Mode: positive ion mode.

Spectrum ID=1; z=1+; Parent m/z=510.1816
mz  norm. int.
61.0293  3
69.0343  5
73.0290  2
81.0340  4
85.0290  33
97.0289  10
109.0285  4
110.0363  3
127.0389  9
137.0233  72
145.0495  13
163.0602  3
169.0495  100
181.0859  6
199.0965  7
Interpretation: Composition C20H32NO14+; not identified further. Confidence 1.00. Energy setting: 27.5.
Peaks: 69.0343 C4H5O+; 81.0340 C5H5O+; 85.0290 C4H5O2+; 97.0289 C5H5O2+; 127.0389 C6H7O3+; 137.0233 C7H5O3+; 145.0495 C6H9O4+; 169.0495 C8H9O4+; 181.0859 C10H13O3+; 199.0965 C10H15O4+

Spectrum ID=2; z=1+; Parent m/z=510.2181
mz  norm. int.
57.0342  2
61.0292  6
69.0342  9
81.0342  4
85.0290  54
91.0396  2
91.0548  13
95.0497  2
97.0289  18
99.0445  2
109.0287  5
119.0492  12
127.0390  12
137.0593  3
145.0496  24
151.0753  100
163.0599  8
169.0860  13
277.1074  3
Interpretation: Level 3: related to the [M+NH4]+ ion of jasminoside R, CC1=C(C(=O)OC2OC(COC3OC(CO)C(O)C(O)C3O)C(O)C(O)C2O)C(C)(C)CC=C1, with +O -CH2 (+1.9793 Da). Likely C21H32O13, observed as [M+NH4]+. The link is tentative. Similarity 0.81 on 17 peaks. Energy setting: 27.5.
Peaks: 57.0342 C3H5O+; 61.0292 C2H5O2+; 69.0342 C4H5O+; 81.0342 C5H5O+; 85.0290 C4H5O2+; 91.0396 C3H7O3+; 91.0548 C7H7+; 95.0497 C6H7O+; 97.0289 C5H5O2+; 99.0445 C5H7O2+; 109.0287 C6H5O2+; 127.0390 C6H7O3+; 145.0496 C6H9O4+; 151.0753 C9H11O2+; 163.0599 C6H11O5+; 169.0860 C9H13O3+

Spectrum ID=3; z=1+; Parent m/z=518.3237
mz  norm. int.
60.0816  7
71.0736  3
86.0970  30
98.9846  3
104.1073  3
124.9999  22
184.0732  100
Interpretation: Level 3: LPC 18:3 | C26H48NO7P | [M+H]+. Energy setting: 27.5.
Peaks: 60.0816 C3H10N+; 86.0970 C5H12N+; 124.9999 C2H6O4P+; 184.0732 C5H15NO4P+

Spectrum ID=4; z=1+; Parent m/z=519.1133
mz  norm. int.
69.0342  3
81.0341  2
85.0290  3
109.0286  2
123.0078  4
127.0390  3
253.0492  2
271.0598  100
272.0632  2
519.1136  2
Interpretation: Composition C24H23O13+; not identified further. Confidence 1.00. Energy setting: 27.5.
Peaks: 271.0598 C15H11O5+; 519.1136 C24H23O13+ (precursor)

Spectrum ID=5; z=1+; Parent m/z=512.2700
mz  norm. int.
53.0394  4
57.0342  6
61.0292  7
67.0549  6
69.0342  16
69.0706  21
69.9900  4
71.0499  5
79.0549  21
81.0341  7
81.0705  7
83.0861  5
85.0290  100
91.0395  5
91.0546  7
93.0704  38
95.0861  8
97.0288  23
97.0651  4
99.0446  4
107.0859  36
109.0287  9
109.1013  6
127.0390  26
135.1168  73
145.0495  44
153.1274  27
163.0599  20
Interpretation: Ion C22H42NO12+, likely [M+NH4]+ of C22H38O12; structure open. Confidence 0.95. Energy setting: 27.5.
Peaks: 53.0394 C4H5+; 57.0342 C3H5O+; 61.0292 C2H5O2+; 67.0549 C5H7+; 69.0342 C4H5O+; 69.0706 C5H9+; 71.0499 C4H7O+; 79.0549 C6H7+; 81.0341 C5H5O+; 81.0705 C6H9+; 83.0861 C6H11+; 85.0290 C4H5O2+; 91.0395 C3H7O3+; 91.0546 C7H7+; 93.0704 C7H9+; 95.0861 C7H11+; 97.0288 C5H5O2+; 97.0651 C6H9O+; 99.0446 C5H7O2+; 107.0859 C8H11+; 109.0287 C6H5O2+; 109.1013 C8H13+; 127.0390 C6H7O3+; 135.1168 C10H15+; 145.0495 C6H9O4+; 153.1274 C10H17O+; 163.0599 C6H11O5+

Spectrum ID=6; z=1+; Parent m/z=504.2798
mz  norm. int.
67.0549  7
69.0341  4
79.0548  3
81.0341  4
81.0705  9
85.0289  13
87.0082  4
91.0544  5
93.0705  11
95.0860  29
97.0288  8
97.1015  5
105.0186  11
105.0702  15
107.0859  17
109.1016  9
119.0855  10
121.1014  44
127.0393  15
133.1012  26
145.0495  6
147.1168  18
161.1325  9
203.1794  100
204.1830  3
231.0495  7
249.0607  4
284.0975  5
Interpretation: Ion C24H42NO10+, likely [M+NH4]+ of C24H38O10; structure open. Class: Prenol lipids. Confidence 0.97. Energy setting: 27.5.
Peaks: 67.0549 C5H7+; 69.0341 C4H5O+; 81.0705 C6H9+; 85.0289 C4H5O2+; 91.0544 C7H7+; 93.0705 C7H9+; 95.0860 C7H11+; 97.0288 C5H5O2+; 97.1015 C7H13+; 105.0186 C3H5O4+; 105.0702 C8H9+; 107.0859 C8H11+; 109.1016 C8H13+; 119.0855 C9H11+; 121.1014 C9H13+; 127.0393 C6H7O3+; 133.1012 C10H13+; 145.0495 C6H9O4+; 147.1168 C11H15+; 161.1325 C12H17+; 203.1794 C15H23+; 231.0495 C9H11O7+; 284.0975 C9H18NO9+

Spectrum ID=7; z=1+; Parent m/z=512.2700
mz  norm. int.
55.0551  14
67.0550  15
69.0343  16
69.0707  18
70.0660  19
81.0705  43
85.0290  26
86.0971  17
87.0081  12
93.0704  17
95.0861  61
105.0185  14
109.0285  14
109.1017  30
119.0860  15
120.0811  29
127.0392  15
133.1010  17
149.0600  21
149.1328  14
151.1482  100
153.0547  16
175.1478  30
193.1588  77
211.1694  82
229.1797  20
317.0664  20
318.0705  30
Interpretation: Composition C22H42NO12+; not identified further. Confidence 0.99. Energy setting: 27.5.
Peaks: 55.0551 C4H7+; 67.0550 C5H7+; 69.0343 C4H5O+; 69.0707 C5H9+; 81.0705 C6H9+; 85.0290 C4H5O2+; 87.0081 C3H3O3+; 93.0704 C7H9+; 95.0861 C7H11+; 105.0185 C3H5O4+; 109.0285 C6H5O2+; 109.1017 C8H13+; 119.0860 C9H11+; 127.0392 C6H7O3+; 133.1010 C10H13+; 149.0600 C9H9O2+; 149.1328 C11H17+; 151.1482 C11H19+; 153.0547 C8H9O3+; 175.1478 C13H19+; 193.1588 C13H21O+; 211.1694 C13H23O2+; 229.1797 C13H25O3+

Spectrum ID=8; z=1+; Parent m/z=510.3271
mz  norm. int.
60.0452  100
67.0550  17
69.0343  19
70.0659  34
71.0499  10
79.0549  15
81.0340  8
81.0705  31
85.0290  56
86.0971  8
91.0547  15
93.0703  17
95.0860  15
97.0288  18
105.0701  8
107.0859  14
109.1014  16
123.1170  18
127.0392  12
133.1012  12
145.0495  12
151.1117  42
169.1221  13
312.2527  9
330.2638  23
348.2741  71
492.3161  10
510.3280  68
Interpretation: Ion C24H48NO10+, likely [M+H]+ of C24H47NO10; structure open. Confidence 0.96. Energy setting: 27.5.
Peaks: 60.0452 C2H6NO+; 67.0550 C5H7+; 69.0343 C4H5O+; 70.0659 C4H8N+; 71.0499 C4H7O+; 79.0549 C6H7+; 81.0340 C5H5O+; 81.0705 C6H9+; 85.0290 C4H5O2+; 86.0971 C5H12N+; 91.0547 C7H7+; 93.0703 C7H9+; 95.0860 C7H11+; 97.0288 C5H5O2+; 105.0701 C8H9+; 107.0859 C8H11+; 109.1014 C8H13+; 123.1170 C9H15+; 127.0392 C6H7O3+; 133.1012 C10H13+; 145.0495 C6H9O4+; 151.1117 C10H15O+; 169.1221 C10H17O2+; 312.2527 C18H34NO3+; 330.2638 C18H36NO4+; 348.2741 C18H38NO5+; 492.3161 C24H46NO9+ (loss of H2O); 510.3280 C24H48NO10+ (precursor)

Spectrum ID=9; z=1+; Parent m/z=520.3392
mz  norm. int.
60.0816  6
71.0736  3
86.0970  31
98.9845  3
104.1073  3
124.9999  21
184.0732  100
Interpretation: LPC 18:2, C26H50NO7P, [M+H]+; lysophosphatidylcholine by its class-specific fragments. Energy setting: 27.5.
Peaks: 60.0816 C3H10N+; 86.0970 C5H12N+; 124.9999 C2H6O4P+; 184.0732 C5H15NO4P+

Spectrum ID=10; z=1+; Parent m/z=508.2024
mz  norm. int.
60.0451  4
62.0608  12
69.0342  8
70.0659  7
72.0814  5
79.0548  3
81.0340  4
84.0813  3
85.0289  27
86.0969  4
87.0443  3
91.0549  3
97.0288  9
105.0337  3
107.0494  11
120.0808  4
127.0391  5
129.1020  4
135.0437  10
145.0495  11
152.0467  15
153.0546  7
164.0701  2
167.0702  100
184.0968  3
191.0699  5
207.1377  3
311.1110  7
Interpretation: Composition C21H34NO13+; not identified further. Confidence 0.99. Energy setting: 27.5.
Peaks: 69.0342 C4H5O+; 81.0340 C5H5O+; 85.0289 C4H5O2+; 97.0288 C5H5O2+; 107.0494 C7H7O+; 127.0391 C6H7O3+; 135.0437 C8H7O2+; 145.0495 C6H9O4+; 152.0467 C8H8O3+•; 153.0546 C8H9O3+; 167.0702 C9H11O3+; 191.0699 C11H11O3+

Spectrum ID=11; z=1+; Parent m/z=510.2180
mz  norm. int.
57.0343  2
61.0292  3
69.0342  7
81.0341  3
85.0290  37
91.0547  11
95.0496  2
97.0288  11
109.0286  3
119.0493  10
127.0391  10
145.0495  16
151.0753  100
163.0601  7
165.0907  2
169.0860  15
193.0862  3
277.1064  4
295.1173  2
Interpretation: Level 3: related to the [M+NH4]+ ion of jasminoside R, CC1=C(C(=O)OC2OC(COC3OC(CO)C(O)C(O)C3O)C(O)C(O)C2O)C(C)(C)CC=C1, with +O -CH2 (+1.9793 Da). Formula C21H32O13, [M+NH4]+. The scaffold is a hypothesis. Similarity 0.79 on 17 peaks. Energy setting: 27.5.
Peaks: 57.0343 C3H5O+; 61.0292 C2H5O2+; 69.0342 C4H5O+; 81.0341 C5H5O+; 85.0290 C4H5O2+; 91.0547 C7H7+; 95.0496 C6H7O+; 97.0288 C5H5O2+; 109.0286 C6H5O2+; 127.0391 C6H7O3+; 145.0495 C6H9O4+; 151.0753 C9H11O2+; 163.0601 C6H11O5+; 169.0860 C9H13O3+

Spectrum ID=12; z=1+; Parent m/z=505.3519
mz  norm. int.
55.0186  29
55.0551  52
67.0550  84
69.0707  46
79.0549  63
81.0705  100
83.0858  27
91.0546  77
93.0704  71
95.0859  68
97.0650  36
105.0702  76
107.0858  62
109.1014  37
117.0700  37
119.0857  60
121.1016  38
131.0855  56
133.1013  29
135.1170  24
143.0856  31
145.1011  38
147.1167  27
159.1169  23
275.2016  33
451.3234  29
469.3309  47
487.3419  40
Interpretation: Composition C30H49O6+; not identified further. Confidence 1.00. Energy setting: 27.5.
Peaks: 55.0186 C3H3O+; 55.0551 C4H7+; 67.0550 C5H7+; 69.0707 C5H9+; 79.0549 C6H7+; 81.0705 C6H9+; 83.0858 C6H11+; 91.0546 C7H7+; 93.0704 C7H9+; 95.0859 C7H11+; 97.0650 C6H9O+; 105.0702 C8H9+; 107.0858 C8H11+; 109.1014 C8H13+; 117.0700 C9H9+; 119.0857 C9H11+; 121.1016 C9H13+; 131.0855 C10H11+; 133.1013 C10H13+; 135.1170 C10H15+; 143.0856 C11H11+; 145.1011 C11H13+; 147.1167 C11H15+; 159.1169 C12H15+; 275.2016 C18H27O2+; 469.3309 C30H45O4+ (loss of 2 H2O); 487.3419 C30H47O5+ (loss of H2O)

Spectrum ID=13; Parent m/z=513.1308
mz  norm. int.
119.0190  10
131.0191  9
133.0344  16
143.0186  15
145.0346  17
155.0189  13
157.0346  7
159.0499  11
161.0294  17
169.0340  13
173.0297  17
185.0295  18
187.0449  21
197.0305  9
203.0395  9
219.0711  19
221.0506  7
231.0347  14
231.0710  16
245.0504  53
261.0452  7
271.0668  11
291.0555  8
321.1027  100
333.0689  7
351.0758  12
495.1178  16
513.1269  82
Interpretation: No confident match or formula. Energy setting: 27.5.

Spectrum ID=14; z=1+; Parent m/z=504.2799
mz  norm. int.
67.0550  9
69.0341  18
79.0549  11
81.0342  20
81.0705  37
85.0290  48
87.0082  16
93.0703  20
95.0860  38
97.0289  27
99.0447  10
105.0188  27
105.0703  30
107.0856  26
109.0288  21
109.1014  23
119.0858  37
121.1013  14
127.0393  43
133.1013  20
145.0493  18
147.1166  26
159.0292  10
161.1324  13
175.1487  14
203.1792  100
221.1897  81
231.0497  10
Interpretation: Ion C24H42NO10+, likely [M+NH4]+ of C24H38O10; structure open. Confidence 0.98. Energy setting: 27.5.
Peaks: 67.0550 C5H7+; 69.0341 C4H5O+; 79.0549 C6H7+; 81.0342 C5H5O+; 81.0705 C6H9+; 85.0290 C4H5O2+; 87.0082 C3H3O3+; 93.0703 C7H9+; 95.0860 C7H11+; 97.0289 C5H5O2+; 99.0447 C5H7O2+; 105.0188 C3H5O4+; 105.0703 C8H9+; 107.0856 C8H11+; 109.0288 C6H5O2+; 109.1014 C8H13+; 119.0858 C9H11+; 121.1013 C9H13+; 127.0393 C6H7O3+; 133.1013 C10H13+; 145.0493 C6H9O4+; 147.1166 C11H15+; 159.0292 C6H7O5+; 161.1324 C12H17+; 175.1487 C13H19+; 203.1792 C15H23+; 221.1897 C15H25O+; 231.0497 C9H11O7+

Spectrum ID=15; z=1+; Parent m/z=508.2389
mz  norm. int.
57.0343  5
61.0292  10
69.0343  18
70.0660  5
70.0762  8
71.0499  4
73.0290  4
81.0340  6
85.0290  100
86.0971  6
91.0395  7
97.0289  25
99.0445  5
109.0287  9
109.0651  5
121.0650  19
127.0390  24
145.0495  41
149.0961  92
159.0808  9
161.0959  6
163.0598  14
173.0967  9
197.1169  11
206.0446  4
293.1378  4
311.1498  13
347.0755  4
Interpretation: Ion C22H38NO12+, likely [M+NH4]+ of C22H34O12; structure open. Confidence 0.94. Energy setting: 27.5.
Peaks: 57.0343 C3H5O+; 61.0292 C2H5O2+; 69.0343 C4H5O+; 73.0290 C3H5O2+; 81.0340 C5H5O+; 85.0290 C4H5O2+; 91.0395 C3H7O3+; 97.0289 C5H5O2+; 99.0445 C5H7O2+; 109.0287 C6H5O2+; 109.0651 C7H9O+; 121.0650 C8H9O+; 127.0390 C6H7O3+; 145.0495 C6H9O4+; 149.0961 C10H13O+; 159.0808 C11H11O+; 161.0959 C11H13O+; 163.0598 C6H11O5+; 173.0967 C12H13O+; 197.1169 C11H17O3+; 311.1498 C16H23O6+

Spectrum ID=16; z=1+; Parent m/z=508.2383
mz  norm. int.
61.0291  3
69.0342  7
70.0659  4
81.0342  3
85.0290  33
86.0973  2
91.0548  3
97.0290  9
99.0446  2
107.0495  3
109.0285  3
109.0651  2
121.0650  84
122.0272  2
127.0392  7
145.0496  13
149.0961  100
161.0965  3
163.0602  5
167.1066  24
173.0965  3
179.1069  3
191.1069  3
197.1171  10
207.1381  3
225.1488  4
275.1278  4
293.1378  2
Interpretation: Ion C22H38NO12+, likely [M+NH4]+ of C22H34O12; structure open. Confidence 0.95. Energy setting: 27.5.
Peaks: 69.0342 C4H5O+; 85.0290 C4H5O2+; 97.0290 C5H5O2+; 121.0650 C8H9O+; 127.0392 C6H7O3+; 145.0496 C6H9O4+; 149.0961 C10H13O+; 163.0602 C6H11O5+; 167.1066 C10H15O2+; 197.1171 C11H17O3+; 225.1488 C13H21O3+

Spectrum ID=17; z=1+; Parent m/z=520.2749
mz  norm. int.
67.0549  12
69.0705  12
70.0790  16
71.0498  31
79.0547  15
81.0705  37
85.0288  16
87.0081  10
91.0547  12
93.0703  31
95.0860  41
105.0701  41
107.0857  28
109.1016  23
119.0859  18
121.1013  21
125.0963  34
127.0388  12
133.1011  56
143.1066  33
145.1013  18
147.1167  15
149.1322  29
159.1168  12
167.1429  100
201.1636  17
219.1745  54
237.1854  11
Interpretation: Ion C24H42NO11+, likely [M+NH4]+ of C24H38O11; structure open. Confidence 0.96. Energy setting: 27.5.
Peaks: 67.0549 C5H7+; 69.0705 C5H9+; 71.0498 C4H7O+; 79.0547 C6H7+; 81.0705 C6H9+; 85.0288 C4H5O2+; 87.0081 C3H3O3+; 91.0547 C7H7+; 93.0703 C7H9+; 95.0860 C7H11+; 105.0701 C8H9+; 107.0857 C8H11+; 109.1016 C8H13+; 119.0859 C9H11+; 121.1013 C9H13+; 125.0963 C8H13O+; 127.0388 C6H7O3+; 133.1011 C10H13+; 143.1066 C8H15O2+; 145.1013 C11H13+; 147.1167 C11H15+; 149.1322 C11H17+; 159.1168 C12H15+; 167.1429 C11H19O+; 201.1636 C15H21+; 219.1745 C15H23O+; 237.1854 C15H25O2+

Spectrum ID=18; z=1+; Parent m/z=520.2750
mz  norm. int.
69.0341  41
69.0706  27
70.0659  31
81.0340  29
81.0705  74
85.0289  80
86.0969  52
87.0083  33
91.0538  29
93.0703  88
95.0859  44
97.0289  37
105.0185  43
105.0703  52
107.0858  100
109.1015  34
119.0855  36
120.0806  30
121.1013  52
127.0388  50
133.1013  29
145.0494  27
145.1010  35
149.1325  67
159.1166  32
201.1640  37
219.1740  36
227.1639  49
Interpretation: Composition C24H42NO11+; not identified further. Confidence 0.98. Energy setting: 27.5.
Peaks: 69.0341 C4H5O+; 69.0706 C5H9+; 81.0340 C5H5O+; 81.0705 C6H9+; 85.0289 C4H5O2+; 87.0083 C3H3O3+; 91.0538 C7H7+; 93.0703 C7H9+; 95.0859 C7H11+; 97.0289 C5H5O2+; 105.0185 C3H5O4+; 105.0703 C8H9+; 107.0858 C8H11+; 109.1015 C8H13+; 119.0855 C9H11+; 121.1013 C9H13+; 127.0388 C6H7O3+; 133.1013 C10H13+; 145.0494 C6H9O4+; 145.1010 C11H13+; 149.1325 C11H17+; 159.1166 C12H15+; 201.1640 C15H21+; 219.1740 C15H23O+; 227.1639 C13H23O3+

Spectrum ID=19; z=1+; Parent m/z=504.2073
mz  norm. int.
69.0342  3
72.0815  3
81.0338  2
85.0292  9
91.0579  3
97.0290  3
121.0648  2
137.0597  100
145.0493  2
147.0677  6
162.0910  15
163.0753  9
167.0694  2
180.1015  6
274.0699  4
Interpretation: Composition C22H34NO12+; not identified further. Confidence 0.97. Energy setting: 27.5.
Peaks: 85.0292 C4H5O2+; 137.0597 C8H9O2+; 162.0910 C10H12NO+; 163.0753 C10H11O2+; 180.1015 C10H14NO2+

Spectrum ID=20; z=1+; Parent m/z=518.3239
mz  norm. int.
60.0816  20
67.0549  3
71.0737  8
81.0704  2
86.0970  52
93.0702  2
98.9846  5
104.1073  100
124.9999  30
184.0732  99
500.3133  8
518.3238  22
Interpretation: Lipid: LPC 18:3 (C26H48NO7P, [M+H]+). Energy setting: 27.5.
Peaks: 60.0816 C3H10N+; 86.0970 C5H12N+; 98.9846 H4O4P+; 104.1073 C5H14NO+; 124.9999 C2H6O4P+; 184.0732 C5H15NO4P+; 500.3133 C26H47NO6P+ (loss of H2O); 518.3238 C26H49NO7P+ (precursor)

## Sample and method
Organism listed for the study: Opuntia dillenii
Acquired on: Q Exactive
Project: Reference metabolome of Opuntia dillenii, several tissues, redundant spectra removed
